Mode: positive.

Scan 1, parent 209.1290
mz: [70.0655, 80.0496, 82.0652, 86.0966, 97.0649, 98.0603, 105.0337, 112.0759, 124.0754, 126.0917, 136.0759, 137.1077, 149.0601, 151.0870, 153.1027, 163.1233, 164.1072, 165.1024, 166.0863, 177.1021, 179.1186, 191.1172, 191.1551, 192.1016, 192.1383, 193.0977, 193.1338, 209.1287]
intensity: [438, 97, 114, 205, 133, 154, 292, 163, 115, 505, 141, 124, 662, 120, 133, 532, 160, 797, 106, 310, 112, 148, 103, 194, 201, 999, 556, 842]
ion: ["C4H8N+ (loss of C7H9NO2)", "C5H6N+ (loss of C6H11NO2)", "C5H8N+ (loss of C6H9NO2)", "C5H12N+ (loss of C6H5NO2)", "C6H9O+ (loss of C5H8N2O)", "C5H8NO+ (loss of C6H9NO)", "C7H5O+ (loss of C4H12N2O)", "C6H10NO+ (loss of C5H7NO)", "C7H10NO+ (loss of C4H7NO)", "C7H12NO+ (loss of C4H5NO)", "C8H10NO+ (loss of C3H7NO)", "C8H13N2+ (loss of C3H4O2)", "C9H9O2+ (loss of C2H8N2)", "C8H11N2O+ (loss of C3H6O)", "C8H13N2O+ (loss of C3H4O)", "C10H15N2+ (loss of CH2O2)", "C10H14NO+ (loss of CH3NO)", "C9H13N2O+ (loss of C2H4O)", "C9H12NO2+ (loss of C2H5N)", "C10H13N2O+ (loss of CH4O)", "C10H15N2O+ (loss of CH2O)", null, null, "C11H14NO2+ (loss of NH3)", null, "C10H13N2O2+ (loss of CH4)", null, "precursor"]
Interpretation: The ion is C11H17N2O2+. Estimated probability 0.97. Retention time: 2.0 min.

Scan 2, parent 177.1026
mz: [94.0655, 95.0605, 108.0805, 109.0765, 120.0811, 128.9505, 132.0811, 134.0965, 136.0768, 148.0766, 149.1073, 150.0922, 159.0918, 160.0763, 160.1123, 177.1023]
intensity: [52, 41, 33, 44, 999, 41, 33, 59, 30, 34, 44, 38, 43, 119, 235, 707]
ion: ["C6H8N+ (loss of C4H5NO)", "C5H7N2+ (loss of C5H6O)", null, "C6H9N2+ (loss of C4H4O)", "C8H10N+ (loss of C2H3NO)", null, null, "C9H12N+ (loss of HNCO)", null, null, "C9H13N2+ (loss of CO)", null, "C10H11N2+ (loss of H2O)", "C10H10NO+ (loss of NH3)", null, "precursor"]
Interpretation: The ion is C10H13N2O+. Estimated probability 0.99. Retention time: 1.9 min.

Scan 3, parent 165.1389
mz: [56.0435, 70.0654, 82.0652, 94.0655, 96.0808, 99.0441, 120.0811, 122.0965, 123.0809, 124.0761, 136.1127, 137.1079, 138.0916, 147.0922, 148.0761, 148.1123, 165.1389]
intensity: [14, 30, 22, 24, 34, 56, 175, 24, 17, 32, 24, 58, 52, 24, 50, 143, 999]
ion: [null, "C4H8N+ (loss of C6H9N)", "C5H8N+ (loss of C5H9N)", "C6H8N+ (loss of C4H9N)", "C6H10N+ (loss of C4H7N)", null, "C8H10N+ (loss of C2H7N)", "C8H12N+ (loss of C2H5N)", null, null, "C9H14N+ (loss of CH3N)", "C8H13N2+ (loss of C2H4)", null, null, null, "C10H14N+ (loss of NH3)", "precursor"]
Interpretation: Tentative composition C10H17N2+. Estimated probability 0.87. Retention time: 1.9 min.

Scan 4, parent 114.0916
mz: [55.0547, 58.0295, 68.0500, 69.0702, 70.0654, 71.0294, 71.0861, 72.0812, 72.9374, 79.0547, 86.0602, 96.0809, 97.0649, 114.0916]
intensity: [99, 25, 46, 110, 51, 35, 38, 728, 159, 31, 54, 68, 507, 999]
ion: ["C4H7+ (loss of C2H5NO)", null, "C4H6N+ (loss of C2H6O)", "C5H9+ (loss of CH3NO)", "C4H8N+ (loss of C2H4O)", null, "C5H11+ (loss of HNCO)", "C4H10N+ (loss of C2H2O)", null, "C6H7+ (loss of H2O + NH3)", "C4H8NO+ (loss of C2H4)", "C6H10N+ (loss of H2O)", "C6H9O+ (loss of NH3)", "precursor"]
Interpretation: The ion is C6H12NO+. Estimated probability 1.00. Retention time: 2.0 min.

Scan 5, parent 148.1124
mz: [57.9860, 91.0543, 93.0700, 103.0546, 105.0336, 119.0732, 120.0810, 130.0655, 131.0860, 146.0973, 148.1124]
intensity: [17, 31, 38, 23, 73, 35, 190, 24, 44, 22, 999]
ion: [null, "C7H7+ (loss of C3H7N)", "C7H9+ (loss of C3H5N)", "C8H7+ (loss of C2H7N)", null, "C8H9N+•", "C8H10N+ (loss of C2H4)", null, "C10H11+ (loss of NH3)", null, "precursor"]
Interpretation: The ion is C10H14N+. Estimated probability 1.00. Retention time: 1.9 min.

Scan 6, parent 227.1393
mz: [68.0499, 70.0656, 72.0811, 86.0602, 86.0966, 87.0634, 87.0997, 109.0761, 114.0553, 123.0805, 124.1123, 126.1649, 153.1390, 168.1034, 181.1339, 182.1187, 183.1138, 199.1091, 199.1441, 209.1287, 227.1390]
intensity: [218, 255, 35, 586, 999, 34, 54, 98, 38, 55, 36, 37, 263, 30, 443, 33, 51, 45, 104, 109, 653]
ion: ["C4H6N+ (loss of C7H13NO3)", "C4H8N+ (loss of C7H11NO3)", null, "C4H8NO+ (loss of C7H11NO2)", "C5H12N+ (loss of C6H7NO3)", null, null, "C6H9N2+ (loss of C5H10O3)", null, "C8H11O+ (loss of C3H8N2O2)", null, null, "C9H17N2+ (loss of C2H2O3)", null, "C10H17N2O+ (loss of CH2O2)", null, "C9H15N2O2+ (loss of C2H4O)", "C9H15N2O3+ (loss of C2H4)", "C10H19N2O2+ (loss of CO)", "C11H17N2O2+ (loss of H2O)", "precursor"]
Interpretation: Likely formula C11H18N2O3 ([M+H]+, ion C11H19N2O3+). Class: Carboxylic acids and derivatives. Estimated probability 0.94. Retention time: 2.0 min.
Possible structures for C11H18N2O3 [M+H]+ (probability): CC(C)CC1NC(=O)C2C(O)CCN2C1=O: 0.27; cyclo(L-Leu-L-4-Hyp), CC(C)CC1NC(=O)C2CC(O)CN2C1=O: 0.12; cyclo(2-Hydroxy-Pro-Leu), CC(C)CC1NC(=O)C2(O)CCCN2C1=O: 0.09; CCC(C)C1NC(=O)C2C(O)CCN2C1=O: 0.06; CC(C)CC1N=C(O)C2CCC(O)N2C1=O: 0.06; none of these: 0.40

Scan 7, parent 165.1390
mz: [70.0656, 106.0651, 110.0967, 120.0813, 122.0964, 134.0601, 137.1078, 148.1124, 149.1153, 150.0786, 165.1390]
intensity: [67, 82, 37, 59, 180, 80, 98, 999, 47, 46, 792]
ion: ["C4H8N+ (loss of C6H9N)", "C7H8N+ (loss of C3H9N)", null, "C8H10N+ (loss of C2H7N)", "C8H12N+ (loss of C2H5N)", null, "C8H13N2+ (loss of C2H4)", "C10H14N+ (loss of NH3)", null, null, "precursor"]
Interpretation: The ion is C10H17N2+. Estimated probability 1.00. Retention time: 2.0 min.

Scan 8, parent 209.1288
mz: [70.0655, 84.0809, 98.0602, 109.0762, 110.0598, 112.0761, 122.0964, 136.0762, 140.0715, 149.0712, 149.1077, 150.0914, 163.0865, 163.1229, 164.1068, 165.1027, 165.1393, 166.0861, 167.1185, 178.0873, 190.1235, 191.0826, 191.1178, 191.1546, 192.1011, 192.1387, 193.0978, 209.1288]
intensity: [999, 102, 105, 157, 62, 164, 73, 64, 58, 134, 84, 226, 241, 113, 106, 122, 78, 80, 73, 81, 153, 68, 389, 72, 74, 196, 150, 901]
ion: ["C4H8N+ (loss of C7H9NO2)", "C5H10N+ (loss of C6H7NO2)", "C5H8NO+ (loss of C6H9NO)", "C6H9N2+ (loss of C5H8O2)", "C6H8NO+ (loss of C5H9NO)", "C6H10NO+ (loss of C5H7NO)", "C8H12N+ (loss of C3H5NO2)", "C8H10NO+ (loss of C3H7NO)", "C7H10NO2+ (loss of C4H7N)", "C8H9N2O+ (loss of C3H8O)", "C9H13N2+ (loss of C2H4O2)", "C9H12NO+ (loss of C2H5NO)", "C9H11N2O+ (loss of C2H6O)", "C10H15N2+ (loss of CH2O2)", "C10H14NO+ (loss of CH3NO)", "C9H13N2O+ (loss of C2H4O)", "C10H17N2+ (loss of CO2)", "C9H12NO2+ (loss of C2H5N)", "C9H15N2O+ (loss of C2H2O)", "C10H12NO2+ (loss of CH5N)", null, null, "C11H15N2O+ (loss of H2O)", null, null, null, "C10H13N2O2+ (loss of CH4)", "precursor"]
Interpretation: The ion is C11H17N2O2+. Estimated probability 0.97. Retention time: 1.9 min.

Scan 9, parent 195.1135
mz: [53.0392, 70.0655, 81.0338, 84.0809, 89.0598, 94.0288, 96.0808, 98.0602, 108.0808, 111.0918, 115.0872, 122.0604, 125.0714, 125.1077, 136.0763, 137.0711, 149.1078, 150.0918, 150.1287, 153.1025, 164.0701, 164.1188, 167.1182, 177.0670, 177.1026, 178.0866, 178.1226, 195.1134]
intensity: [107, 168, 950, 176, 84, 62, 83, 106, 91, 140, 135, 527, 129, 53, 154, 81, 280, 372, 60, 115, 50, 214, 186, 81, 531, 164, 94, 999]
ion: ["C4H5+ (loss of C6H10N2O2)", "C4H8N+ (loss of C6H7NO2)", "C5H5O+ (loss of C5H10N2O)", "C5H10N+ (loss of C5H5NO2)", null, "C5H4NO+ (loss of C5H11NO)", "C6H10N+ (loss of C4H5NO2)", "C5H8NO+ (loss of C5H7NO)", "C7H10N+ (loss of C3H5NO2)", "C6H11N2+ (loss of C4H4O2)", "C5H11N2O+ (loss of C5H4O)", "C7H8NO+ (loss of C3H7NO)", "C6H9N2O+ (loss of C4H6O)", "C7H13N2+ (loss of C3H2O2)", "C8H10NO+ (loss of C2H5NO)", "C7H9N2O+ (loss of C3H6O)", "C9H13N2+ (loss of CH2O2)", "C9H12NO+ (loss of CH3NO)", null, "C8H13N2O+ (loss of C2H2O)", "C9H10NO2+ (loss of CH5N)", null, "C9H15N2O+ (loss of CO)", null, "C10H13N2O+ (loss of H2O)", "C10H12NO2+ (loss of NH3)", null, "precursor"]
Interpretation: Likely formula C10H14N2O2 ([M+H]+, ion C10H15N2O2+). Estimated probability 0.85. Retention time: 2.0 min.

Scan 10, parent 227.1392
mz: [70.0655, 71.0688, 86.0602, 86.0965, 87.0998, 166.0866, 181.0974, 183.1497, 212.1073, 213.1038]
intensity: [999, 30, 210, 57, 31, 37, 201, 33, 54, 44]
ion: ["C4H8N+ (loss of C7H11NO3)", null, "C4H8NO+ (loss of C7H11NO2)", "C5H12N+ (loss of C6H7NO3)", null, null, "C9H13N2O2+ (loss of C2H6O)", null, null, null]
Interpretation: Likely formula C11H18N2O3 ([M+H]+, ion C11H19N2O3+). Class: Carboxylic acids and derivatives. Estimated probability 0.91. Retention time: 1.9 min.

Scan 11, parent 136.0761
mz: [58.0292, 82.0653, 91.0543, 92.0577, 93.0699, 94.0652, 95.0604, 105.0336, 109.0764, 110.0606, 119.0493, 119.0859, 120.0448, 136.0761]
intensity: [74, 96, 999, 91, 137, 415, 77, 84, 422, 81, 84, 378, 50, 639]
ion: ["C2H4NO+ (loss of C6H6)", "C5H8N+ (loss of C3H2O)", "C7H7+ (loss of CH3NO)", null, "C7H9+ (loss of HNCO)", "C6H8N+ (loss of C2H2O)", null, "C7H5O+ (loss of CH5N)", null, "C6H8NO+ (loss of C2H2)", "C8H7O+ (loss of NH3)", null, "C7H6NO+ (loss of CH4)", "precursor"]
Interpretation: The ion is C8H10NO+. Estimated probability 1.00. Retention time: 1.9 min.

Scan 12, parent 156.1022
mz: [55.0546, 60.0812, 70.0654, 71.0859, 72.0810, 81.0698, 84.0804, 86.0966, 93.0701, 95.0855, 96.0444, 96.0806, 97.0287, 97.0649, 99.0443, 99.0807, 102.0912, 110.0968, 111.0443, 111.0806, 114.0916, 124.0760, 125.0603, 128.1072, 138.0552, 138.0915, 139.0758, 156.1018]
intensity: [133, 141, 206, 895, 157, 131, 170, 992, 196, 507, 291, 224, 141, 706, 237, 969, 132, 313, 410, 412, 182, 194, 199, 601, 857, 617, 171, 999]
ion: ["C4H7+ (loss of C4H7NO2)", "C3H10N+ (loss of C5H4O2)", "C4H8N+ (loss of C4H6O2)", "C5H11+ (loss of C3H3NO2)", "C4H10N+ (loss of C4H4O2)", "C6H9+ (loss of C2H5NO2)", "C5H10N+ (loss of C3H4O2)", "C5H12N+ (loss of C3H2O2)", "C7H9+ (loss of CH5NO2)", "C7H11+ (loss of CH3NO2)", "C5H6NO+ (loss of C3H8O)", "C6H10N+ (loss of C2H4O2)", "C5H5O2+ (loss of C3H9N)", "C6H9O+ (loss of C2H5NO)", "C5H7O2+ (loss of C3H7N)", "C6H11O+ (loss of C2H3NO)", "C5H12NO+ (loss of C3H2O)", "C7H12N+ (loss of CH2O2)", "C6H7O2+ (loss of C2H7N)", "C7H11O+ (loss of CH3NO)", "C6H12NO+ (loss of C2H2O)", "C7H10NO+ (loss of CH4O)", "C7H9O2+ (loss of CH5N)", "C7H14NO+ (loss of CO)", null, "C8H12NO+ (loss of H2O)", "C8H11O2+ (loss of NH3)", "precursor"]
Interpretation: The ion is C8H14NO2+. Estimated probability 1.00. Retention time: 1.9 min.

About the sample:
Species: Homo sapiens
Instrument: Q Exactive
This injection: treatment: hydrogen peroxide bleaching; method: C18 LC-MS/MS positive mode DDA, Q Exactive; material: tooth crown (enamel and dentin)
Data set: phase 3 300 human teeth samples
MassIVE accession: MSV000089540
